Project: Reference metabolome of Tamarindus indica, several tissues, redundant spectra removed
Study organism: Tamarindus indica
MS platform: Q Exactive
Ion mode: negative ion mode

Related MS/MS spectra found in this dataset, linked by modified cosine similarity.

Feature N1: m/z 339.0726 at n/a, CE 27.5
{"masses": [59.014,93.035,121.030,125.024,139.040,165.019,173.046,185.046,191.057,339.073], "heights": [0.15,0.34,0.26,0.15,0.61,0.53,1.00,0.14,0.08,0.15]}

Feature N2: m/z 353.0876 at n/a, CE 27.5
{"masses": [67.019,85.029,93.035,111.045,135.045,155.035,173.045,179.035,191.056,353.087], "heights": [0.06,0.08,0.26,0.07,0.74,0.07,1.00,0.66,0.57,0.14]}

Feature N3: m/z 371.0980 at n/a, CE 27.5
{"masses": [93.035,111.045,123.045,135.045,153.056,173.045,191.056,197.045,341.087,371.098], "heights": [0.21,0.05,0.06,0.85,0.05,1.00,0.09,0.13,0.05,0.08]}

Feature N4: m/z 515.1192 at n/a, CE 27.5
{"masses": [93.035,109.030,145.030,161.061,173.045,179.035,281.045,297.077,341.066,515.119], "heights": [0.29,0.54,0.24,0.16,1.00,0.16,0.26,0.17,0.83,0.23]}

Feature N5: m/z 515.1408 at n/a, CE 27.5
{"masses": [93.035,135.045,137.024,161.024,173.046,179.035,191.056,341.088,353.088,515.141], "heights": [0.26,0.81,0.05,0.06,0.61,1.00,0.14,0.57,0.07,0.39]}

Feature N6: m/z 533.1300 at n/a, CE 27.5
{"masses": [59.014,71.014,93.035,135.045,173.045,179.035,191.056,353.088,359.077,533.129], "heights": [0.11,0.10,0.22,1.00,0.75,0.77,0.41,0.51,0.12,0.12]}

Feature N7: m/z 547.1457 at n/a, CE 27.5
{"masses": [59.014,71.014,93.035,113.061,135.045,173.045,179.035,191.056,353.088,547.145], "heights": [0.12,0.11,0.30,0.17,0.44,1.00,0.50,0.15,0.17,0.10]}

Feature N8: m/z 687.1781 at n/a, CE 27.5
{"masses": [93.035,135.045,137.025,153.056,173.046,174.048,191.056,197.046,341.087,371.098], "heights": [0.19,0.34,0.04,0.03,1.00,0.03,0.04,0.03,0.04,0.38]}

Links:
N3 - N2: 18.010 (+H2O)
N5 - N2: 162.053 (+C6H10O5)
N6 - N2: 180.042 (+C9H8O4)
N7 - N2: 194.058 (+C10H10O4)
N2 - N1: 14.015 (+CH2)
N4 - N2: 162.032 (+C9H6O3)
N8 - N3: 316.080 (+C13H16O9)

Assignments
N2: Neutral formula C16H18O9 ([M-H]-); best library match Cryptochlorogenic acid, SMILES O=C(C=Cc1ccc(O)c(O)c1)OC1C(O)CC(O)(C(=O)O)CC1O. Belongs to Organic oxygen compounds / Organooxygen compounds.
N3: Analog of Cryptochlorogenic acid (O=C(C=Cc1ccc(O)c(O)c1)OC1C(O)CC(O)(C(=O)O)CC1O); mass difference +18.0106, +H2O. (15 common, 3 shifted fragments) That gives C16H19O10-. The scaffold is a hypothesis.
N5: Fragment formulas: 179.035 C9H7O4-, 173.046 C7H9O5-, 135.045 C8H7O2-. The ion is C22H27O14-. Estimated probability 1.00.
N6: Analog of 3,4-di-O-caffeoylquinic acid (O=C(C=Cc1ccc(O)c(O)c1)OC1CC(O)(C(=O)O)CC(O)C1OC(=O)C=Cc1ccc(O)c(O)c1); mass difference +18.0106, +H2O. 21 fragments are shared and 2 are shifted. That gives C25H25O13-. Likely change: water added: a hydrated form, or a less dehydrated ion of the same compound. Treat the relationship as a lead only.
N7: The ion is C26H27O13-. Class: Organooxygen compounds.
N1: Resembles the [M-H]- spectrum of 4-P-Coumaroylquinic acid (O=C(C=Cc1ccc(O)cc1)OC1C(O)CC(O)(C(=O)O)CC1O, m/z 337.0929); the precursor differs by +O -CH2. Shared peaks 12, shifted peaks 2. So [M-H]- of C15H16O9. The formula is firmer than the structure.
N4: The ion is C25H23O12-.
N8: Formula C29H36O19 ([M-H]-), rings plus double bonds: 12. No structure assigned.
